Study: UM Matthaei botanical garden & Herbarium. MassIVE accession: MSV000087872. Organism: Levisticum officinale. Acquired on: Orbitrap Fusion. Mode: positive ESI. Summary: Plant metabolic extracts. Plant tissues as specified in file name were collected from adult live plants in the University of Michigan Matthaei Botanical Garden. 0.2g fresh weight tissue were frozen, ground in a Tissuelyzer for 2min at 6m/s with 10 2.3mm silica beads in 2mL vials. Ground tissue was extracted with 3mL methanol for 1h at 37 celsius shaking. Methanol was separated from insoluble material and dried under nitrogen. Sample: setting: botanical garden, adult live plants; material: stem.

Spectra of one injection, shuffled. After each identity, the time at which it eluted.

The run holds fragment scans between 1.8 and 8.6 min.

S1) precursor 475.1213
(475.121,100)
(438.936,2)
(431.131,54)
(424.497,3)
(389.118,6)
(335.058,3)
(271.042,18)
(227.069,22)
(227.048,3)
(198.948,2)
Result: C21H24NaO11+; most likely C21H24O11 as [M+Na]+. No structure assigned. Retention time: 364 s.
Peak assignments: 475.121: C21H24NaO11+ precursor; 431.131: C20H24NaO9+ (CO2 lost); 335.058: C10H16NaO11+; 271.042: C9H12NaO8+; 227.069: C12H12NaO3+; 198.948: C4NaO8+
Structure candidates for C21H24O11 [M+Na]+, most likely first: 7-Hydroxybutylidenephthalide 7-(6-malonylglucoside), CCCC=C1OC(=O)c2c(OC3OC(COC(=O)CC(=O)O)C(O)C(O)C3O)cccc21 (30%); CCCc1cc(=O)oc2cc(OC3OC(COC(=O)CC(=O)O)C(O)C(O)C3O)ccc12 (in silico) (3%); CCc1cc(=O)oc2cc(C)cc(OC3OC(COC(=O)CC(=O)O)C(O)C(O)C3O)c12 (in silico) (3%); none of these (64%)

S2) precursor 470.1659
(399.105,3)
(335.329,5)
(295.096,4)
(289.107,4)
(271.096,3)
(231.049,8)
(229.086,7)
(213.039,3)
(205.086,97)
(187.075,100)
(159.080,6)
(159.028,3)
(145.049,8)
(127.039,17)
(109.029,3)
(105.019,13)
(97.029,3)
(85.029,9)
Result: C21H28NO11+; most likely C21H24O11 as [M+NH4]+. No structure assigned. Retention time: 316 s.
Peak assignments: 231.049: C9H11O7+; 229.086: C14H13O3+; 205.086: C12H13O3+; 187.075: C12H11O2+; 159.080: C11H11O+; 145.049: C6H9O4+; 127.039: C6H7O3+; 105.019: C3H5O4+; 85.029: C4H5O2+
Structure candidates for C21H24O11 [M+NH4]+, most likely first: 7-Hydroxybutylidenephthalide 7-(6-malonylglucoside), CCCC=C1OC(=O)c2c(OC3OC(COC(=O)CC(=O)O)C(O)C(O)C3O)cccc21 (21%); none of these (79%)

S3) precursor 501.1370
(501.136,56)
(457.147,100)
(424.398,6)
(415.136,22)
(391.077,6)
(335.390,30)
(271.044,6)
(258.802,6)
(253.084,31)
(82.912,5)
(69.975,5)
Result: C23H26NaO11+; most likely C23H26O11 as [M+Na]+. No structure assigned. Retention time: 331 s.
Peak assignments: 501.136: C23H26NaO11+ precursor; 457.147: C22H26NaO9+ (CO2 lost); 415.136: C20H24NaO8+ (C3H2O3 lost); 253.084: C14H14NaO3+

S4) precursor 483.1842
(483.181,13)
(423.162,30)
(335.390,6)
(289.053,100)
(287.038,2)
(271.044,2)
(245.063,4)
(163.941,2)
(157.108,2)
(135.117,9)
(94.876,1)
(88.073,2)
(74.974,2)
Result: C21H32NaO11+; most likely C21H32O11 as [M+Na]+. No structure assigned. Retention time: 337 s.
Peak assignments: 483.181: C21H32NaO11+ precursor; 423.162: C19H28NaO9+ (C2H4O2 lost); 289.053: C9H14NaO9+; 135.117: C10H15+

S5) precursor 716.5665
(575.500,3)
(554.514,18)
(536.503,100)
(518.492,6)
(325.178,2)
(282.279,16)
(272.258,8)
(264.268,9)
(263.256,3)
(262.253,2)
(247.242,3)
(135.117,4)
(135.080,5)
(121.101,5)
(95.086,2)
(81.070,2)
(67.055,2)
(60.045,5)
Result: Composition C40H78NO9+; not identified further. Retention time: 466 s.
Peak assignments: 554.514: C34H68NO4+; 536.503: C34H66NO3+; 518.492: C34H64NO2+; 282.279: C18H36NO+; 272.258: C16H34NO2+; 264.268: C18H34N+; 135.080: C9H11O+; 121.101: C9H13+; 60.045: C2H6NO+

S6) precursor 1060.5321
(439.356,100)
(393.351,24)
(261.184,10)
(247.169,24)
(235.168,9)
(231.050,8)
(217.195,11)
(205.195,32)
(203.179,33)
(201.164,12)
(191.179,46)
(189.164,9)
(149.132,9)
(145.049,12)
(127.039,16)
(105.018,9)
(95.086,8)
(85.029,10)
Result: C51H82NO22+; most likely C51H78O22 as [M+NH4]+. No structure assigned. Retention time: 366 s.
Peak assignments: 439.356: C30H47O2+; 393.351: C29H45+; 261.184: C17H25O2+; 247.169: C16H23O2+; 235.168: C15H23O2+; 231.050: C9H11O7+; 217.195: C16H25+; 205.195: C15H25+; 203.179: C15H23+; 201.164: C15H21+; 191.179: C14H23+; 189.164: C14H21+; 149.132: C11H17+; 145.049: C6H9O4+; 127.039: C6H7O3+; 105.018: C3H5O4+; 95.086: C7H11+; 85.029: C4H5O2+

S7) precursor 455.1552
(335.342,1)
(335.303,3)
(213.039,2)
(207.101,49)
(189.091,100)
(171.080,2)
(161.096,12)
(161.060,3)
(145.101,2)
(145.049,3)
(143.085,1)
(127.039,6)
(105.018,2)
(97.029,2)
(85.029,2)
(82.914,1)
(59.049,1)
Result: Composition C21H27O11+; not identified further. Retention time: 317 s.
Peak assignments: 207.101: C12H15O3+; 189.091: C12H13O2+; 161.096: C11H13O+; 127.039: C6H7O3+

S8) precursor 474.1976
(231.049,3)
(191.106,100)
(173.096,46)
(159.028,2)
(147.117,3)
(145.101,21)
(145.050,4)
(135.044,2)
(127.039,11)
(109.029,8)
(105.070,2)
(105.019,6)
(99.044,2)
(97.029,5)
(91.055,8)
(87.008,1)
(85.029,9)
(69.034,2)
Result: C21H32NO11+; most likely C21H28O11 as [M+NH4]+. No structure assigned. Retention time: 318 s.
Peak assignments: 191.106: C12H15O2+; 173.096: C12H13O+; 145.101: C11H13+; 127.039: C6H7O3+; 109.029: C6H5O2+; 105.019: C3H5O4+; 97.029: C5H5O2+; 91.055: C7H7+; 85.029: C4H5O2+
